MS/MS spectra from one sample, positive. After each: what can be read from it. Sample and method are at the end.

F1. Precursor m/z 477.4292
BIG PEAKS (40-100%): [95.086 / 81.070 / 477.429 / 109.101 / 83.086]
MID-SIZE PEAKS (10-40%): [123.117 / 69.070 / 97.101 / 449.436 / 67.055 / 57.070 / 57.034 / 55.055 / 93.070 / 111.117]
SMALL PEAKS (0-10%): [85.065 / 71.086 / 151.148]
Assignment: Composition C31H57O3+; not identified further. Elutes at 9.6 min.
Peak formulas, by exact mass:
  477.429 precursor
  449.436 C30H57O2+ loss of CO
  151.148 C11H19+
  123.117 C9H15+
  111.117 C8H15+
  109.101 C8H13+
  97.101 C7H13+
  95.086 C7H11+
  93.070 C7H9+
  85.065 C5H9O+
  83.086 C6H11+
  81.070 C6H9+
  71.086 C5H11+
  69.070 C5H9+
  67.055 C5H7+
  57.070 C4H9+
  57.034 C3H5O+
  55.055 C4H7+

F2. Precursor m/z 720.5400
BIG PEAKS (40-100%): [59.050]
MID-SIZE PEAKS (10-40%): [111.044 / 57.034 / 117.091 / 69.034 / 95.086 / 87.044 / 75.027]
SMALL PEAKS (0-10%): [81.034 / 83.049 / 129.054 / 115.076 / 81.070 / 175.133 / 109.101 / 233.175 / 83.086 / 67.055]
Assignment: Best formula C42H73NO8 as [M+H]+; not identified further. Elutes at 9.8 min.
Peak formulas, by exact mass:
  233.175 C12H25O4+
  175.133 C9H19O3+
  129.054 C6H9O3+
  117.091 C6H13O2+
  115.076 C6H11O2+
  111.044 C6H7O2+
  109.101 C8H13+
  95.086 C7H11+
  87.044 C4H7O2+
  83.086 C6H11+
  83.049 C5H7O+
  81.070 C6H9+
  81.034 C5H5O+
  69.034 C4H5O+
  67.055 C5H7+
  59.050 C3H7O+
  57.034 C3H5O+

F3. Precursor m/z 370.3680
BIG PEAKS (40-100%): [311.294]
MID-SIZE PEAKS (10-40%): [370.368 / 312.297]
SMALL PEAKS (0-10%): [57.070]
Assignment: Ion C23H48NO2+, likely [M]+ of C23H48NO2; structure open. Class: Organonitrogen compounds. Elutes at 10.0 min.
Peak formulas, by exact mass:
  370.368 precursor
  311.294 C20H39O2+ loss of C3H9N
Ranked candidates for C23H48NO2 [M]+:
  Choline stearate, CCCCCCCCCCCCCCCCCC(=O)OCC[N+](C)(C)C, p=56%
  something else, p=44%

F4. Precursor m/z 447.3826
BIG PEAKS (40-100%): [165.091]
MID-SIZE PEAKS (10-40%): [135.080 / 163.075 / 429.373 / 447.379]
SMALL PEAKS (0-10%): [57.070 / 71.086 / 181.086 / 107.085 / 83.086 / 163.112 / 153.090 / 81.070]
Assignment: Composition C29H51O3+; not identified further. Elutes at 10.0 min.
Peak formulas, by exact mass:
  447.379 precursor
  429.373 C29H49O2+ loss of H2O
  165.091 C10H13O2+
  163.075 C10H11O2+
  135.080 C9H11O+
  71.086 C5H11+
  57.070 C4H9+

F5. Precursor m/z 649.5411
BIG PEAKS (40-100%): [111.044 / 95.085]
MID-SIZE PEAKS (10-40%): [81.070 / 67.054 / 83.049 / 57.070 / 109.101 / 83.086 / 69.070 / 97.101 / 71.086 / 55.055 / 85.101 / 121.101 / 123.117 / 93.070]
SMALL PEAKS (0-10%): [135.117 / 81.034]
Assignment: Level 3: related to DG 36:2, with +CO (+27.9949 Da). So [M+H]+ of C40H72O6. The link is tentative. Elutes at 10.0 min.
Peak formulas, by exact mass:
  135.117 C10H15+
  123.117 C9H15+
  121.101 C9H13+
  111.044 C6H7O2+
  109.101 C8H13+
  97.101 C7H13+
  95.085 C7H11+
  93.070 C7H9+
  85.101 C6H13+
  83.086 C6H11+
  83.049 C5H7O+
  81.070 C6H9+
  81.034 C5H5O+
  71.086 C5H11+
  69.070 C5H9+
  67.054 C5H7+
  57.070 C4H9+
  55.055 C4H7+

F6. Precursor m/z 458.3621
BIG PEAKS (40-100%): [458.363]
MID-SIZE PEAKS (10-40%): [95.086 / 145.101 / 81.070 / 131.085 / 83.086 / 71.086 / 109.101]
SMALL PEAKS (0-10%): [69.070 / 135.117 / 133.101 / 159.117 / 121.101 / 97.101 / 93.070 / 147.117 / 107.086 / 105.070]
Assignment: Composition C29H48NO3+; not identified further. Elutes at 10.1 min.
Peak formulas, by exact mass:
  458.363 precursor
  159.117 C12H15+
  147.117 C11H15+
  145.101 C11H13+
  135.117 C10H15+
  133.101 C10H13+
  131.085 C10H11+
  121.101 C9H13+
  109.101 C8H13+
  107.086 C8H11+
  105.070 C8H9+
  97.101 C7H13+
  95.086 C7H11+
  93.070 C7H9+
  83.086 C6H11+
  81.070 C6H9+
  71.086 C5H11+
  69.070 C5H9+

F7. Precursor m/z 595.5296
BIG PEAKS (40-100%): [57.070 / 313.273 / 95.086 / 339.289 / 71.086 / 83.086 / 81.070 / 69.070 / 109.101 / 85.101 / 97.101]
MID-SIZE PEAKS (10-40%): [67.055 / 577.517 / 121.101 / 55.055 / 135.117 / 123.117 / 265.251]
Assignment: Ion C37H71O5+, likely [M+H]+ of C37H70O5; structure open. Elutes at 10.2 min.
Peak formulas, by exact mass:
  577.517 C37H69O4+ loss of H2O
  339.289 C21H39O3+
  313.273 C19H37O3+
  135.117 C10H15+
  123.117 C9H15+
  121.101 C9H13+
  109.101 C8H13+
  97.101 C7H13+
  95.086 C7H11+
  85.101 C6H13+
  83.086 C6H11+
  81.070 C6H9+
  71.086 C5H11+
  69.070 C5H9+
  67.055 C5H7+
  57.070 C4H9+
  55.055 C4H7+

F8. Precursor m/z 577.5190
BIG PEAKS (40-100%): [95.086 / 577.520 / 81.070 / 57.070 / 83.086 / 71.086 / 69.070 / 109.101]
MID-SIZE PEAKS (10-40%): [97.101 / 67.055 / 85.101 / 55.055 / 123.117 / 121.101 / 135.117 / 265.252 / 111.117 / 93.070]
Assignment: Composition C37H69O4+; not identified further. Elutes at 10.2 min.
Peak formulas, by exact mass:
  577.520 precursor
  265.252 C18H33O+
  135.117 C10H15+
  123.117 C9H15+
  121.101 C9H13+
  111.117 C8H15+
  109.101 C8H13+
  97.101 C7H13+
  95.086 C7H11+
  93.070 C7H9+
  85.101 C6H13+
  83.086 C6H11+
  81.070 C6H9+
  71.086 C5H11+
  69.070 C5H9+
  67.055 C5H7+
  57.070 C4H9+
  55.055 C4H7+

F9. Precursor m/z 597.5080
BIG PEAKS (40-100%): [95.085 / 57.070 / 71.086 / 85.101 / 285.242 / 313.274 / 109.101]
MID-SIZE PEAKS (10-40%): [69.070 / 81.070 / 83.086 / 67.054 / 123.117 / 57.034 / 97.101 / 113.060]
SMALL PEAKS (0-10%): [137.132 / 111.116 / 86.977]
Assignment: Ion C36H69O6+, likely [M+H]+ of C36H68O6; structure open. Class: Glycerolipids. Elutes at 10.3 min.
Peak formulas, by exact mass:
  313.274 C19H37O3+
  285.242 C17H33O3+
  137.132 C10H17+
  123.117 C9H15+
  113.060 C6H9O2+
  111.116 C8H15+
  109.101 C8H13+
  97.101 C7H13+
  95.085 C7H11+
  85.101 C6H13+
  83.086 C6H11+
  81.070 C6H9+
  71.086 C5H11+
  69.070 C5H9+
  67.054 C5H7+
  57.070 C4H9+
  57.034 C3H5O+

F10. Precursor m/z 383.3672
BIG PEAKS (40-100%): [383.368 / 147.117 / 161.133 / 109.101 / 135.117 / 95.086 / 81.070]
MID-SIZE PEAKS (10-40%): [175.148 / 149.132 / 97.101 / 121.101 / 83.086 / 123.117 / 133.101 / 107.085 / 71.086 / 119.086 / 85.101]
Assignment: Composition C28H47+; not identified further. Elutes at 10.3 min.
Peak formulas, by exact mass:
  383.368 precursor
  175.148 C13H19+
  161.133 C12H17+
  149.132 C11H17+
  147.117 C11H15+
  135.117 C10H15+
  133.101 C10H13+
  123.117 C9H15+
  121.101 C9H13+
  119.086 C9H11+
  109.101 C8H13+
  107.085 C8H11+
  97.101 C7H13+
  95.086 C7H11+
  85.101 C6H13+
  83.086 C6H11+
  81.070 C6H9+
  71.086 C5H11+
Ranked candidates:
  Campesterol, CC(C)C(C)CCC(C)C1CCC2C3CC=C4CC(O)CCC4(C)C3CCC12C as [M+H-H2O]+, p=26%
  6alpha-hydroxycampestanol, CC(C)C(C)CCC(C)C1CCC2C3CC(O)C4CC(O)CCC4(C)C3CCC12C as [M+H-2H2O]+, p=4%
  something else, p=70%

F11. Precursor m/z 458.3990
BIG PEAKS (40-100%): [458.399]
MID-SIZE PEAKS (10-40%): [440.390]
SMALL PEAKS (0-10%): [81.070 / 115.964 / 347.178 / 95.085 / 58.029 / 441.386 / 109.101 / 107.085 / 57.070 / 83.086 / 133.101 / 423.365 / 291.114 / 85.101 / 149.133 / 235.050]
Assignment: Composition C30H52NO2+; not identified further. Elutes at 10.3 min.
Peak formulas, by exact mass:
  458.399 precursor
  440.390 C30H50NO+ loss of H2O
  149.133 C11H17+
  133.101 C10H13+
  109.101 C8H13+
  107.085 C8H11+
  95.085 C7H11+
  85.101 C6H13+
  83.086 C6H11+
  81.070 C6H9+
  58.029 C2H4NO+
  57.070 C4H9+

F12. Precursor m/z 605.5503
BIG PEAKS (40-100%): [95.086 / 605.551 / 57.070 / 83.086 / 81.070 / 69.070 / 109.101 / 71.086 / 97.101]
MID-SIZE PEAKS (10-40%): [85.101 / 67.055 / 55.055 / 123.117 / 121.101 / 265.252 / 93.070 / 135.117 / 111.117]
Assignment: Composition C39H73O4+; not identified further. Elutes at 10.7 min.
Peak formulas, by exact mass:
  605.551 precursor
  265.252 C18H33O+
  135.117 C10H15+
  123.117 C9H15+
  121.101 C9H13+
  111.117 C8H15+
  109.101 C8H13+
  97.101 C7H13+
  95.086 C7H11+
  93.070 C7H9+
  85.101 C6H13+
  83.086 C6H11+
  81.070 C6H9+
  71.086 C5H11+
  69.070 C5H9+
  67.055 C5H7+
  57.070 C4H9+
  55.055 C4H7+

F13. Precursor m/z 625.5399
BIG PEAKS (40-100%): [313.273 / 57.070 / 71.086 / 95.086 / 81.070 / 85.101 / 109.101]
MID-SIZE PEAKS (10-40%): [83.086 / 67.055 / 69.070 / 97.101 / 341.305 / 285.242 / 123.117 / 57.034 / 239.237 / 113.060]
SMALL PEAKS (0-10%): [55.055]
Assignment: Composition C38H73O6+; not identified further. Elutes at 10.8 min.
Peak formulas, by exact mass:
  341.305 C21H41O3+
  313.273 C19H37O3+
  285.242 C17H33O3+
  239.237 C16H31O+
  123.117 C9H15+
  113.060 C6H9O2+
  109.101 C8H13+
  97.101 C7H13+
  95.086 C7H11+
  85.101 C6H13+
  83.086 C6H11+
  81.070 C6H9+
  71.086 C5H11+
  69.070 C5H9+
  67.055 C5H7+
  57.070 C4H9+
  57.034 C3H5O+
  55.055 C4H7+

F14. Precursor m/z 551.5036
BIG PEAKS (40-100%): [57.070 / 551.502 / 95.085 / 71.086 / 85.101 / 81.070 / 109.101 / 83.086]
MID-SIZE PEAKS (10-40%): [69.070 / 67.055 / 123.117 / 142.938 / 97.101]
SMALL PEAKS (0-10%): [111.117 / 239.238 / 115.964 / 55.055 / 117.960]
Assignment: Composition C35H67O4+; not identified further. Elutes at 11.5 min.
Peak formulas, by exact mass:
  551.502 precursor
  239.238 C16H31O+
  123.117 C9H15+
  111.117 C8H15+
  109.101 C8H13+
  97.101 C7H13+
  95.085 C7H11+
  85.101 C6H13+
  83.086 C6H11+
  81.070 C6H9+
  71.086 C5H11+
  69.070 C5H9+
  67.055 C5H7+
  57.070 C4H9+
  55.055 C4H7+

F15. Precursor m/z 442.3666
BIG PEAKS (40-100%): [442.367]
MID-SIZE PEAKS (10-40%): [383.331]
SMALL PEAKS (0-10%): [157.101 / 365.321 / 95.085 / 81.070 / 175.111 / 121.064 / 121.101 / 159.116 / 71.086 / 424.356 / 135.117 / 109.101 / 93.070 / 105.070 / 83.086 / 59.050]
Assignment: Formula C29H47NO2 ([M+H]+), rings plus double bonds: 7. No structure assigned. Elutes at 11.7 min.
Peak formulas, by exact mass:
  442.367 precursor
  424.356 C29H46NO+ loss of H2O
  383.331 C27H43O+ loss of C2H5NO
  365.321 C27H41+ loss of C2H7NO2
  175.111 C12H15O+
  159.116 C12H15+
  157.101 C12H13+
  135.117 C10H15+
  121.101 C9H13+
  121.064 C8H9O+
  109.101 C8H13+
  105.070 C8H9+
  95.085 C7H11+
  93.070 C7H9+
  83.086 C6H11+
  81.070 C6H9+
  71.086 C5H11+
  59.050 C3H7O+

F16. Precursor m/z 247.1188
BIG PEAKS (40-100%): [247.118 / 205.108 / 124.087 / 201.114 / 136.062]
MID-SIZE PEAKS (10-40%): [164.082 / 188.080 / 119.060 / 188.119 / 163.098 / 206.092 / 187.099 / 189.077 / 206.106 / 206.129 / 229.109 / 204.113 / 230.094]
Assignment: Composition C12H15N4O2+; not identified further. Elutes at 11.7 min.
Peak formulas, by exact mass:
  247.118 precursor
  229.109 C12H13N4O+ loss of H2O
  206.106 C11H14N2O2+•
  206.092 C10H12N3O2+ loss of C2H3N
  205.108 C10H13N4O+ loss of C2H2O
  204.113 C11H14N3O+ loss of HNCO
  201.114 C11H13N4+ loss of CH2O2
  189.077 C9H9N4O+ loss of C3H6O
  188.119 C11H14N3+ loss of CHNO2
  164.082 C8H10N3O+ loss of C4H5NO
  163.098 C8H11N4+ loss of C4H4O2
  124.087 C6H10N3+ loss of C6H5NO2
  119.060 C7H7N2+ loss of C5H8N2O2

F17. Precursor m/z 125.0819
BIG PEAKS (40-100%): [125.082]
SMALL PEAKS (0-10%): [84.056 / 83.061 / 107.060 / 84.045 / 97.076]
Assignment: Composition C5H9N4+; not identified further. Elutes at 11.8 min.
Peak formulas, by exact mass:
  125.082 precursor
  84.056 C3H6N3+ loss of C2H3N
  83.061 C4H7N2+ loss of CH2N2

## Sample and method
Organism or sample type: Mus musculus
Mass spectrometer: Q Exactive
Study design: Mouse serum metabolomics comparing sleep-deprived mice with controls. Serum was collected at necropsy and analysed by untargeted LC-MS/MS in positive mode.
Sample metadata: method: C18 reverse phase, positive mode, Q Exactive; extract: methanol-water (4:1); treatment: sleep deprivation; strain: C57BL/6N; material: serum
Project: ONR Primary - plasma
Keywords: sleep, GNPS, plasma, metabolomics
Repository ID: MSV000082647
